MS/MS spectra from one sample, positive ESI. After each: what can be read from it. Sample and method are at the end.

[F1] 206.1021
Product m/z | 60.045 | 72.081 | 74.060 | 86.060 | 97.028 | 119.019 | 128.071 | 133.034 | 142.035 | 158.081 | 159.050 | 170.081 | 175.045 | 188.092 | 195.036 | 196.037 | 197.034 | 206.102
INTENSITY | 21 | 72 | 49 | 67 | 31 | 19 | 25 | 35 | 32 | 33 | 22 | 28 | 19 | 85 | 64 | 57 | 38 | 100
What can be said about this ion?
The ion is C8H16NO5+. Confidence 0.99. RT = 20 s.
Structure candidates for C8H15NO5 [M+H]+, most likely first: 2-(Acetylamino)-2,6-Dideoxy-Alpha-Galactopyranose, CC(=O)NC1C(O)OC(C)C(O)C1O (33%); Casuarine, OCC1C(O)C(O)C2C(O)C(O)CN12 (9%); N-Methylcalystegine C1, CN1C2C(O)CC1(O)C(O)C(O)C2O (4%); not listed (54%)
Peaks: 60.045: C2H6NO+; 72.081: C4H10N+; 74.060: C3H8NO+; 86.060: C4H8NO+; 97.028: C5H5O2+; 128.071: C6H10NO2+ (C2H6O3 lost); 158.081: C7H12NO3+ (CH4O2 lost); 170.081: C8H12NO3+ (2 H2O lost); 188.092: C8H14NO4+ (H2O lost); 206.102: precursor

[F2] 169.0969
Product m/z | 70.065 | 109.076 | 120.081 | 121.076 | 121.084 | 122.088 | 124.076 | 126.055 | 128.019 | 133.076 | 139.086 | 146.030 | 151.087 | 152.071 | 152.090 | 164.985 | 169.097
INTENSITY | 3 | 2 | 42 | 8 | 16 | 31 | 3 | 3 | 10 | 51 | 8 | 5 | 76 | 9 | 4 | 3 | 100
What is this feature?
Likely formula C8H12N2O2 ([M+H]+, ion C8H13N2O2+). Confidence 0.93. RT = 29 s.
Structure candidates for C8H12N2O2 [M+H]+, most likely first: 2-[5-(2-hydroxyethyl)pyrazin-2-yl]ethanol, OCCc1cnc(CCO)cn1 (30%); 2-[3-(2-hydroxyethyl)pyrazin-2-yl]ethanol, OCCc1nccnc1CCO (11%); not listed (59%)
Peaks: 121.076: C7H9N2+ (CH4O2 lost); 126.055: C6H8NO2+ (C2H5N lost); 139.086: C7H11N2O+ (CH2O lost); 151.087: C8H11N2O+ (H2O lost); 152.071: C8H10NO2+ (NH3 lost); 169.097: precursor

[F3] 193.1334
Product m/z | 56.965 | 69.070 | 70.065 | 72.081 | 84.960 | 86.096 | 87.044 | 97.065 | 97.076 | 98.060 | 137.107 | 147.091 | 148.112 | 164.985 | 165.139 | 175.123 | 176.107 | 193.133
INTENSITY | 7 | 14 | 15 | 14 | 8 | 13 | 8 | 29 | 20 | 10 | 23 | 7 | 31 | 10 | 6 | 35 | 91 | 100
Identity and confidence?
The ion is C11H17N2O+. Confidence 0.99. RT = 48 s.
Peaks: 69.070: C5H9+; 70.065: C4H8N+; 72.081: C4H10N+; 86.096: C5H12N+; 97.065: C6H9O+ (C5H8N2 lost); 97.076: C5H9N2+ (C6H8O lost); 98.060: C5H8NO+ (C6H9N lost); 137.107: C8H13N2+ (C3H4O lost); 147.091: C9H11N2+ (C2H6O lost); 148.112: C10H14N+ (CH3NO lost); 165.139: C10H17N2+ (CO lost); 175.123: C11H15N2+ (H2O lost); 176.107: C11H14NO+ (NH3 lost); 193.133: precursor

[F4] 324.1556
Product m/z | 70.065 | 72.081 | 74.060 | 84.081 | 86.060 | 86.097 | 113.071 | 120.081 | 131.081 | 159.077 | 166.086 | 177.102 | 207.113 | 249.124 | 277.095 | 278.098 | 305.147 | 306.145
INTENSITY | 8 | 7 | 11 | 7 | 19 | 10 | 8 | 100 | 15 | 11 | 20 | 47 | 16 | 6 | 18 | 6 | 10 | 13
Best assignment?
Likely formula C15H21N3O5 ([M+H]+, ion C15H22N3O5+). Confidence 0.95. RT = 54 s.
Structure candidates for C15H21N3O5 [M+H]+, most likely first: Gly-Phe-Thr, CC(O)C(NC(=O)C(Cc1ccccc1)NC(=O)CN)C(=O)O (30%); not listed (70%)
Peaks: 70.065: C4H8N+; 72.081: C4H10N+; 74.060: C3H8NO+; 84.081: C5H10N+; 86.060: C4H8NO+; 86.097: C5H12N+; 113.071: C5H9N2O+; 120.081: C8H10N+; 131.081: C5H11N2O2+; 159.077: C6H11N2O3+; 166.086: C9H12NO2+; 177.102: C10H13N2O+; 207.113: C11H15N2O2+; 249.124: C13H17N2O3+ (C2H5NO2 lost); 277.095: C14H15NO5+•; 306.145: C15H20N3O4+ (H2O lost)

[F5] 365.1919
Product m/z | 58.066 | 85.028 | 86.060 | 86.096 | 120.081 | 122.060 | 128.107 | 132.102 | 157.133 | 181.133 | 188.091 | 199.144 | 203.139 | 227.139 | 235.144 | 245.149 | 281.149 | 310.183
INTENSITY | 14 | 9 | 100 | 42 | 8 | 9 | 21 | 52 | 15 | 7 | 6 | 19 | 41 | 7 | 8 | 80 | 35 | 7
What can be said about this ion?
Likely formula C15H28N2O8 ([M+H]+, ion C15H29N2O8+). Confidence 0.95. RT = 56 s.
Peaks: 58.066: C3H8N+; 85.028: C4H5O2+; 86.060: C4H8NO+; 86.096: C5H12N+; 120.081: C8H10N+; 122.060: C7H8NO+; 128.107: C7H14NO+; 132.102: C6H14NO2+; 157.133: C8H17N2O+; 181.133: C10H17N2O+; 188.091: C8H14NO4+; 199.144: C10H19N2O2+; 203.139: C9H19N2O3+; 227.139: C11H19N2O3+; 235.144: C13H19N2O2+; 245.149: C11H21N2O4+; 281.149: C14H21N2O4+ (CH8O4 lost)

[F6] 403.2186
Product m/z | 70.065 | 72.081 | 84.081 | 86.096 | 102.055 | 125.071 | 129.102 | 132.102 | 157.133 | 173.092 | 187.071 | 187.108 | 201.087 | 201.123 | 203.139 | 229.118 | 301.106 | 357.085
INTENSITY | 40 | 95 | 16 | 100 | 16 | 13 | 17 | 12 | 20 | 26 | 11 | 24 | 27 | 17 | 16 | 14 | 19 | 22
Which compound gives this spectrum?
Likely formula C17H30N4O7 ([M+H]+, ion C17H31N4O7+). Likely class: Polypeptides. Confidence 0.91. RT = 56 s.
Peaks: 70.065: C4H8N+; 72.081: C4H10N+; 84.081: C5H10N+; 86.096: C5H12N+; 102.055: C4H8NO2+; 125.071: C6H9N2O+; 129.102: C6H13N2O+; 132.102: C6H14NO2+; 157.133: C8H17N2O+; 173.092: C7H13N2O3+; 187.071: C7H11N2O4+; 187.108: C8H15N2O3+; 201.087: C8H13N2O4+; 201.123: C9H17N2O3+; 203.139: C9H19N2O3+; 229.118: C10H17N2O4+

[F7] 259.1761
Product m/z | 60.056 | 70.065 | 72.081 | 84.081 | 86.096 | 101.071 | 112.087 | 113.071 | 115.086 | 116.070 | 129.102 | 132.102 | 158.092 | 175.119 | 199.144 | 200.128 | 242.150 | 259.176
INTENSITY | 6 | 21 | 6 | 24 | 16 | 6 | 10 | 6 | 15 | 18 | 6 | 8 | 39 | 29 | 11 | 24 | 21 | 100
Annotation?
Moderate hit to Arg-C5:0, C(CCCNC(=N)N)(NC(=O)CCCC)C(=O)O; C11H22N4O3 as [M+H]+. The formula is firmer than the structure. RT = 57 s.
Peaks: 70.065: C4H8N+; 72.081: C4H10N+; 86.096: C5H12N+; 112.087: C5H10N3+; 113.071: C5H9N2O+; 115.086: C5H11N2O+; 116.070: C5H10NO2+; 158.092: C6H12N3O2+; 175.119: C6H15N4O2+ (C5H8O lost); 199.144: C10H19N2O2+ (CH4N2O lost); 200.128: C10H18NO3+ (CH5N3 lost); 242.150: C11H20N3O3+ (NH3 lost); 259.176: precursor

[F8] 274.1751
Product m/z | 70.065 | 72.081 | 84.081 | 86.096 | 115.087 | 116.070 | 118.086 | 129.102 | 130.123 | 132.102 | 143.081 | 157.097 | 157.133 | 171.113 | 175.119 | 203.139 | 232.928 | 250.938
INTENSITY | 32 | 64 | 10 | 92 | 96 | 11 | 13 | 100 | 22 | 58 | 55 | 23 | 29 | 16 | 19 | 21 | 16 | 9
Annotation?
Likely formula C12H23N3O4 ([M+H]+, ion C12H24N3O4+). Confidence 0.96. RT = 57 s.
Peaks: 70.065: C4H8N+; 72.081: C4H10N+; 84.081: C5H10N+; 86.096: C5H12N+; 115.087: C5H11N2O+; 116.070: C5H10NO2+; 118.086: C5H12NO2+; 129.102: C6H13N2O+; 130.123: C7H16NO+; 132.102: C6H14NO2+; 143.081: C6H11N2O2+; 157.097: C7H13N2O2+; 157.133: C8H17N2O+; 171.113: C8H15N2O2+; 203.139: C9H19N2O3+ (C3H5NO lost)

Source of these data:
Species: Homo sapiens
Mass spectrometer: Q Exactive
Study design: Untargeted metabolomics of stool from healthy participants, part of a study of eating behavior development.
Clinical group: healthy
Extract: ethanol-water (9:1)
Material: stool
Method: C18 RP-UHPLC, Q Exactive, positive mode
Data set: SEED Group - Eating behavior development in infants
